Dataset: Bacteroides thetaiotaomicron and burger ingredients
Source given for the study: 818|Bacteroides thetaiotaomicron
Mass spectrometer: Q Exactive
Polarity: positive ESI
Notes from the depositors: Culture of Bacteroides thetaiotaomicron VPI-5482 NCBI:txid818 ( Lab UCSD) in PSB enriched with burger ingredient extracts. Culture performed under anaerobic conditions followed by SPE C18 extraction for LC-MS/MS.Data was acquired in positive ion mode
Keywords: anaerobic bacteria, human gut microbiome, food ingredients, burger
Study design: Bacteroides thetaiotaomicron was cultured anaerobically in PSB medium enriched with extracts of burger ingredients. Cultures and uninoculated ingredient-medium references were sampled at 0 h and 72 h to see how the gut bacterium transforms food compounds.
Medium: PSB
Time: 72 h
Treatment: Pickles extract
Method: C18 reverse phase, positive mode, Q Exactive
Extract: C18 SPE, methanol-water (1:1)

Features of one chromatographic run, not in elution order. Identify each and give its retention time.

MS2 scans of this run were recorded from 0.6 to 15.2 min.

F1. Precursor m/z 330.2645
> 10 %: 330.264 [C18H36NO4+ (precursor)] 312.254 [C18H34NO3+ (H2O lost)] 294.243 [C18H32NO2+ (2 H2O lost)] 155.143 [C10H19O+ (C8H17NO3 lost)] 142.086 [C7H12NO2+ (C11H24O2 lost)] 95.086 [C7H11+] 81.070 [C6H9+] 71.086 [C5H11+] 60.045 [C2H6NO+]
≤ 10 %: 276.233 [C18H30NO+ (3 H2O lost)] 209.118 167.143 160.097 [C7H14NO3+ (C11H22O lost)] 158.118 [C8H16NO2+ (C10H20O2 lost)] 140.107 [C8H14NO+ (C10H22O3 lost)] 124.076 [C7H10NO+] 112.076 107.049 98.060 96.081 95.049 [C6H7O+] 93.070 85.101 [C6H13+] 82.065 80.050 [C5H6N+] 67.055 [C5H7+] 57.070 [C4H9+] 56.050
Identity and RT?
C18H36NO4+; most likely C18H35NO4 as [M+H]+. No structure assigned. (p = 0.89). RT = 8.4 min

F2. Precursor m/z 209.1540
> 10 %: 209.154 [C13H21O2+ (precursor)] 191.143 [C13H19O+ (H2O lost)] 173.133 [C13H17+ (2 H2O lost)] 163.112 [C11H15O+ (C2H6O lost)] 135.081 [C9H11O+ (C4H10O lost)] 125.096 [C8H13O+ (C5H8O lost)] 123.081 [C8H11O+ (C5H10O lost)] 121.101 [C9H13+ (C4H8O2 lost)] 109.101 [C8H13+ (C5H8O2 lost)] 109.065 [C7H9O+ (C6H12O lost)] 107.086 [C8H11+ (C5H10O2 lost)]
≤ 10 %: 191.107 153.091 [C9H13O2+ (C4H8 lost)] 149.133 149.096 [C10H13O+ (C3H8O lost)] 145.101 [C11H13+ (C2H8O2 lost)] 135.117 [C10H15+ (C3H6O2 lost)] 133.101 [C10H13+ (C3H8O2 lost)] 131.086 [C10H11+ (C3H10O2 lost)] 119.086 [C9H11+ (C4H10O2 lost)] 95.086 [C7H11+ (C6H10O2 lost)] 95.049 93.070 [C7H9+ (C6H12O2 lost)] 83.049 81.070 [C6H9+ (C7H12O2 lost)] 69.034 [C4H5O+ (C9H16O lost)] 67.055 57.070 [C4H9+ (C9H12O2 lost)]
What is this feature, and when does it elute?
Ion formula C13H21O2+; adduct and structure open. (p = 1.00). RT = 8.1 min

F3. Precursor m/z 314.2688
> 10 %: 314.270 [C18H36NO3+ (precursor)] 296.259 [C18H34NO2+ (H2O lost)] 278.248 [C18H32NO+ (2 H2O lost)] 269.187 121.101 [C9H13+ (C9H23NO3 lost)] 107.086 [C8H11+] 95.086 [C7H11+] 93.070 [C7H9+] 86.097 [C5H12N+] 86.060 [C4H8NO+] 82.065 [C5H8N+] 81.070 [C6H9+] 70.066 [C4H8N+] 67.055 [C5H7+] 60.045 [C2H6NO+]
≤ 10 %: 250.878 145.102 [C11H13+ (C7H23NO3 lost)] 135.117 [C10H15+ (C8H21NO3 lost)] 131.085 [C10H11+ (C8H25NO3 lost)] 123.117 [C9H15+ (C9H21NO3 lost)] 110.061 [C6H8NO+] 109.101 [C8H13+] 105.070 [C8H9+] 97.102 [C7H13+] 91.054 [C7H7+] 80.050 [C5H6N+] 72.045 [C3H6NO+] 69.070 [C5H9+]
Annotation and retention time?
Ion formula C18H36NO3+; adduct and structure open. (p = 1.00). RT = 8.2 min

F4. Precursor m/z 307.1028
> 10 %: 289.181 163.061 [C6H11O5+ (C6H8O4 lost)] 145.050 [C6H9O4+ (C6H10O5 lost)] 135.065 [C5H11O4+ (C7H8O5 lost)] 117.055 [C5H9O3+ (C7H10O6 lost)] 91.039 [C3H7O3+] 89.060 [C4H9O2+] 63.045 [C2H7O2+]
≤ 10 %: 305.110 217.108 [C10H17O5+ (C2H2O4 lost)] 217.072 [C9H13O6+ (C3H6O3 lost)] 189.075 159.081 [C11H11O+ (CH8O8 lost)] 145.086 [C7H13O3+ (C5H6O6 lost)] 137.096 133.102 121.065 [C8H9O+ (C4H10O8 lost)] 119.086 107.086 107.050 97.102 95.086 95.049 93.070 86.097 81.070 73.065 67.055
Identity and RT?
Ion formula C12H19O9+; adduct and structure open. (p = 0.95). RT = 8.0 min

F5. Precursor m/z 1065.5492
> 10 %: 273.222 [C19H29O+] 255.211 [C19H27+] 163.060 [C6H11O5+] 161.133 [C12H17+] 145.050 [C6H9O4+] 127.039 [C6H7O3+] 115.075 [C6H11O2+] 109.065 [C7H9O+] 109.029 [C6H5O2+] 97.029 [C5H5O2+] 91.039 [C3H7O3+] 85.029 [C4H5O2+] 69.070 69.034 61.029
≤ 10 %: 417.337 [C27H45O3+] 167.107 [C10H15O2+] 159.117 [C12H15+] 147.117 [C11H15+] 145.101 [C11H13+] 121.101 [C9H13+] 99.044 [C5H7O2+] 97.065 [C6H9O+] 95.086 [C7H11+] 81.070 [C6H9+] 81.034 [C5H5O+] 73.029 [C3H5O2+] 57.034
Which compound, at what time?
Level 3: related to the [M+H]+ ion of Shatavarin I, CC(CCC1(O)OC2CC3C4CCC5CC(OC6OC(CO)C(OC7OC(C)C(O)C(O)C7O)C(O)C6OC6OC(CO)C(O)C(O)C6O)CCC5(C)C4CCC3(C)C2C1C)COC1OC(CO)C(O)C(O)C1O, with -H2 (-2.0157 Da). So [M+H]+ of C51H84O23. The formula is firmer than the structure. RT = 7.6 min

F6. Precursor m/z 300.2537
> 10 %: 237.184 [C15H25O2+ (C2H9NO lost)] 179.143 161.133 [C12H17+ (C5H17NO3 lost)] 121.101 [C9H13+ (C8H21NO3 lost)] 119.086 [C9H11+ (C8H23NO3 lost)] 105.070 [C8H9+ (C9H25NO3 lost)]
≤ 10 %: 282.114 213.044 163.112 130.032 116.071 93.070 86.097 81.071 [C6H9+] 76.918 74.097 70.066 67.968 59.050
Identity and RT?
C17H34NO3+; most likely C17H30O3 as [M+NH4]+. No structure assigned. (p = 0.79). RT = 8.2 min

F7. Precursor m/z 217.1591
> 10 %: 217.159 [C15H21O+ (precursor)] 161.096 [C11H13O+ (C4H8 lost)] 135.117 [C10H15+ (C5H6O lost)] 121.101 [C9H13+ (C6H8O lost)] 119.086 [C9H11+ (C6H10O lost)]
≤ 10 %: 199.148 [C15H19+ (H2O lost)] 189.164 175.112 [C12H15O+ (C3H6 lost)] 171.117 159.117 157.101 [C12H13+ (C3H8O lost)] 147.117 145.101 143.086 135.081 [C9H11O+ (C6H10 lost)] 133.101 117.070 109.101 109.065 107.086 [C8H11+ (C7H10O lost)] 105.070 93.070 91.054 81.070
What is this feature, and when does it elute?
Ion formula C15H21O+; adduct and structure open. Likely class: Prenol lipids. (p = 1.00). RT = 7.7 min

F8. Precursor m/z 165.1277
> 10 %: 165.128 [C11H17O+ (precursor)] 147.117 [C11H15+ (H2O lost)] 121.101 [C9H13+ (C2H4O lost)] 119.086 [C9H11+ (C2H6O lost)] 107.086 [C8H11+ (C3H6O lost)] 105.070 [C8H9+ (C3H8O lost)] 93.070 [C7H9+ (C4H8O lost)] 91.054 [C7H7+ (C4H10O lost)] 81.070 [C6H9+ (C5H8O lost)] 79.055 [C6H7+ (C5H10O lost)] 67.055 [C5H7+ (C6H10O lost)]
≤ 10 %: 142.035 137.133 137.096 123.117 [C9H15+ (C2H2O lost)] 123.081 119.019 109.101 109.065 [C7H9O+ (C4H8 lost)] 101.025 97.065 [C6H9O+ (C5H8 lost)] 95.086 [C7H11+ (C4H6O lost)] 95.049 83.049 [C5H7O+ (C6H10 lost)] 69.070 69.034 57.034 55.055
Which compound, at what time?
Ion formula C11H17O+; adduct and structure open. (p = 1.00). RT = 8.4 min

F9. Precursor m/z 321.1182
> 10 %: 145.050 [C6H9O4+ (C7H12O5 lost)] 131.071 [C6H11O3+ (C7H10O6 lost)] 105.055 [C4H9O3+] 89.060 [C4H9O2+] 77.060 [C3H9O2+]
≤ 10 %: 261.934 257.106 239.095 234.949 217.072 [C9H13O6+ (C4H8O3 lost)] 177.076 [C7H13O5+ (C6H8O4 lost)] 153.881 149.081 148.935 120.081 86.097 81.070 79.033 70.065 59.050
Identity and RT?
Best ion formula, uncertain: C13H21O9+. (p = 0.57). RT = 8.3 min.
Chance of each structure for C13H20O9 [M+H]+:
- COC(=O)C(C)OC(=O)C(C)OC(=O)C(C)OC(=O)C(C)O (in silico): 0.13
- none of these: 0.87

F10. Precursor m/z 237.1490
> 10 %: 237.149 [C14H21O3+ (precursor)] 219.138 [C14H19O2+ (H2O lost)] 181.086 [C10H13O3+ (C4H8 lost)] 159.117 [C12H15+ (C2H6O3 lost)]
≤ 10 %: 179.107 [C11H15O2+ (C3H6O lost)] 177.128 [C12H17O+ (C2H4O2 lost)] 173.133 [C13H17+ (CH2O2 + H2O lost)] 163.076 [C10H11O2+ (C4H10O lost)] 145.101 [C11H13+ (C3H8O3 lost)] 139.076 [C8H11O2+ (C6H10O lost)] 137.096 [C9H13O+ (C5H8O2 lost)] 137.060 [C8H9O2+ (C6H12O lost)] 135.117 [C10H15+ (C4H6O3 lost)] 135.081 [C9H11O+ (C5H10O2 lost)] 131.085 [C10H11+ (C4H10O3 lost)] 125.096 [C8H13O+ (C6H8O2 lost)] 123.080 [C8H11O+ (C6H10O2 lost)] 121.101 [C9H13+ (C5H8O3 lost)] 121.065 [C8H9O+ (C6H12O2 lost)] 119.086 [C9H11+ (C5H10O3 lost)] 109.065 [C7H9O+ (C7H12O2 lost)] 107.086 [C8H11+ (C6H10O3 lost)] 105.070 [C8H9+ (C6H12O3 lost)] 95.086 [C7H11+ (C7H10O3 lost)] 93.070 [C7H9+ (C7H12O3 lost)] 83.049 [C5H7O+ (C9H14O2 lost)] 81.070 [C6H9+ (C8H12O3 lost)] 67.055 [C5H7+ (C9H14O3 lost)]
Annotation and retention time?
C14H21O3+; most likely C14H20O3 as [M+H]+. No structure assigned. (p = 0.87). RT = 8.4 min

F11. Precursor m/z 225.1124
> 10 %: 179.107 [C11H15O2+ (CH2O2 lost)] 161.096 [C11H13O+ (CH2O2 + H2O lost)] 133.101 [C10H13+ (C2H4O4 lost)] 105.070 [C8H9+ (C4H8O4 lost)] 93.070 [C7H9+ (C5H8O4 lost)]
≤ 10 %: 225.113 [C12H17O4+ (precursor)] 207.102 151.112 [C10H15O+ (C2H2O3 lost)] 147.117 143.086 137.060 [C8H9O2+ (C4H8O2 lost)] 135.117 [C10H15+ (C2H2O4 lost)] 123.117 123.081 121.065 [C8H9O+ (C4H8O3 lost)] 119.086 109.102 107.086 [C8H11+ (C4H6O4 lost)] 97.065 95.086 95.049 [C6H7O+ (C6H10O3 lost)] 91.889 91.054 [C7H7+ (C5H10O4 lost)] 83.050 81.070 79.055 73.029 67.055
What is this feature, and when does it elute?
Ion formula C12H17O4+; adduct and structure open. (p = 1.00). RT = 8.0 min

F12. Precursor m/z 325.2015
> 10 %: 325.199 [C18H29O5+ (precursor)] 307.191 [C18H27O4+ (H2O lost)] 289.180 [C18H25O3+ (2 H2O lost)] 271.169 [C18H23O2+ (3 H2O lost)] 159.081 153.092 [C9H13O2+ (C9H16O3 lost)] 137.096 [C9H13O+ (C9H16O4 lost)] 135.080 [C9H11O+ (C9H18O4 lost)] 131.086 [C10H11+ (C8H18O5 lost)] 125.096 [C8H13O+] 123.081 [C8H11O+] 119.086 [C9H11+] 113.060 [C6H9O2+] 109.102 [C8H13+] 109.065 [C7H9O+] 107.086 [C8H11+] 107.050 [C7H7O+] 105.070 [C8H9+] 97.101 [C7H13+] 95.086 [C7H11+] 93.070 [C7H9+] 91.054 [C7H7+] 85.029 81.070 [C6H9+] 81.034 79.055 [C6H7+] 67.055 [C5H7+] 57.034
Annotation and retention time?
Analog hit: FA 18:2;O3 | [M+H-2H2O]+ | delta +31.9898 | +O2. Ion formula C18H29O5+. The formula is firmer than the structure. RT = 8.2 min

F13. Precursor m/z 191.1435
> 10 %: 191.143 [C13H19O+ (precursor)] 173.133 [C13H17+ (H2O lost)] 149.096 [C10H13O+ (C3H6 lost)] 147.117 [C11H15+ (C2H4O lost)] 145.101 [C11H13+ (C2H6O lost)] 135.081 [C9H11O+ (C4H8 lost)] 133.101 [C10H13+ (C3H6O lost)] 131.086 [C10H11+ (C3H8O lost)] 123.081 [C8H11O+ (C5H8 lost)] 121.101 [C9H13+ (C4H6O lost)] 109.101 [C8H13+ (C5H6O lost)] 109.065 [C7H9O+ (C6H10 lost)] 107.086 [C8H11+ (C5H8O lost)] 71.050 [C4H7O+ (C9H12 lost)]
≤ 10 %: 173.060 149.133 [C11H17+ (C2H2O lost)] 135.117 [C10H15+ (C3H4O lost)] 119.086 [C9H11+ (C4H8O lost)] 105.070 [C8H9+ (C5H10O lost)] 97.065 [C6H9O+ (C7H10 lost)] 95.086 [C7H11+ (C6H8O lost)] 95.049 [C6H7O+ (C7H12 lost)] 93.070 [C7H9+ (C6H10O lost)] 91.054 [C7H7+ (C6H12O lost)] 85.065 [C5H9O+ (C8H10 lost)] 81.070 [C6H9+ (C7H10O lost)] 69.034 [C4H5O+ (C9H14 lost)] 67.055 [C5H7+ (C8H12O lost)]
What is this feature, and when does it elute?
Ion formula C13H19O+; adduct and structure open. (p = 1.00). RT = 8.1 min

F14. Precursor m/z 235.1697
> 10 %: 217.159 [C15H21O+ (H2O lost)] 119.086 [C9H11+ (C6H12O2 lost)] 109.101 [C8H13+ (C7H10O2 lost)] 107.086 [C8H11+ (C7H12O2 lost)] 83.049 [C5H7O+ (C10H16O lost)] 79.055 [C6H7+ (C9H16O2 lost)]
≤ 10 %: 235.170 [C15H23O2+ (precursor)] 199.148 157.101 137.096 [C9H13O+ (C6H10O lost)] 135.116 135.081 133.102 121.101 117.070 105.070 93.070 91.054 81.070 67.055 [C5H7+ (C10H16O2 lost)] 59.050 [C3H7O+ (C12H16O lost)] 57.034 55.055
Which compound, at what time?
Ion formula C15H23O2+; adduct and structure open. (p = 1.00). RT = 8.3 min

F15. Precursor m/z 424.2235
> 10 %: 231.113 [C13H15N2O2+ (C11H15NO2 lost)] 166.087 [C9H12NO2+] 120.081 [C8H10N+]
≤ 10 %: 262.202 230.199 217.106 194.018 186.092 159.974 152.805 91.892 91.886 86.881 84.045 70.065 [C4H8N+]
Annotation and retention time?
Formula C24H29N3O4 ([M+H]+), rings plus double bonds: 12. No structure assigned. RT = 7.9 min

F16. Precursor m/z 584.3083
> 10 %: 376.223 [C20H30N3O4+] 229.155 [C11H21N2O3+] 183.149 [C10H19N2O+] 120.081 [C8H10N+] 70.066 [C4H8N+]
≤ 10 %: 552.803 542.654 473.340 434.819 399.325 376.433 245.129 217.134 [C13H17N2O+] 209.093 [C10H13N2O3+] 181.098 [C9H13N2O2+] 132.102 111.969 86.096 [C5H12N+] 61.047 56.951
Annotation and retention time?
C30H42N5O7+; most likely C30H41N5O7 as [M+H]+. No structure assigned. (p = 0.98). RT = 7.7 min.
Chance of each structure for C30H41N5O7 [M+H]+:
- CCC(C)C(NC(=O)C1CCCN1C(=O)C(Cc1ccccc1)NC(=O)C1CCCN1C(=O)C1CCC(=O)N1)C(=O)O (in silico): 0.11
- CC(C)CC(NC(=O)C1CCCN1C(=O)C(Cc1ccccc1)NC(=O)C1CCCN1C(=O)C1CCC(=O)N1)C(=O)O (in silico): 0.03
- none of these: 0.86

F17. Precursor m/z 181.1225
> 10 %: 181.122 [C11H17O2+ (precursor)] 163.112 [C11H15O+ (H2O lost)] 153.128 [C10H17O+ (CO lost)] 145.101 [C11H13+ (2 H2O lost)] 135.117 [C10H15+ (CH2O2 lost)] 134.997 123.081 [C8H11O+ (C3H6O lost)] 121.101 [C9H13+ (C2H4O2 lost)] 119.086 [C9H11+ (C2H6O2 lost)] 117.070 [C9H9+ (C2H8O2 lost)] 116.986 116.973 111.081 [C7H11O+ (C4H6O lost)] 109.101 [C8H13+ (C3H4O2 lost)] 107.086 [C8H11+ (C3H6O2 lost)] 107.049 [C7H7O+ (C4H10O lost)] 98.976 97.065 [C6H9O+ (C5H8O lost)] 95.086 [C7H11+ (C4H6O2 lost)] 95.049 [C6H7O+ (C5H10O lost)] 93.070 [C7H9+ (C4H8O2 lost)] 91.054 [C7H7+ (C4H10O2 lost)] 83.049 [C5H7O+ (C6H10O lost)] 81.070 [C6H9+ (C5H8O2 lost)] 79.055 [C6H7+ (C5H10O2 lost)] 69.070 [C5H9+ (C6H8O2 lost)] 67.055 [C5H7+ (C6H10O2 lost)] 55.018 [C3H3O+ (C8H14O lost)]
What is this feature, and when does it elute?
Ion formula C11H17O2+; adduct and structure open. (p = 1.00). RT = 8.3 min

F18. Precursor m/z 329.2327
> 10 %: 293.213 275.201 [C18H27O2+ (3 H2O lost)] 203.128 [C10H19O4+ (C8H14O lost)] 185.118 [C10H17O3+ (C8H16O2 lost)] 147.117 [C11H15+ (C7H18O5 lost)] 145.102 [C11H13+ (C7H20O5 lost)] 139.112 [C9H15O+ (C9H18O4 lost)] 133.101 [C10H13+ (C8H20O5 lost)] 131.086 [C10H11+ (C8H22O5 lost)] 125.096 [C8H13O+] 121.101 [C9H13+] 119.086 [C9H11+] 117.070 [C9H9+] 111.081 [C7H11O+] 109.102 [C8H13+] 107.086 [C8H11+] 105.070 [C8H9+] 97.101 [C7H13+] 97.065 [C6H9O+] 95.086 [C7H11+] 93.070 [C7H9+] 91.054 [C7H7+] 83.050 [C5H7O+] 81.070 [C6H9+] 79.055 [C6H7+] 71.050 [C4H7O+] 69.071 [C5H9+] 67.055 [C5H7+]
Annotation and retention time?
Ion C18H33O5+; neutral C18H32O5, RDBE 3; structure open. RT = 8.4 min
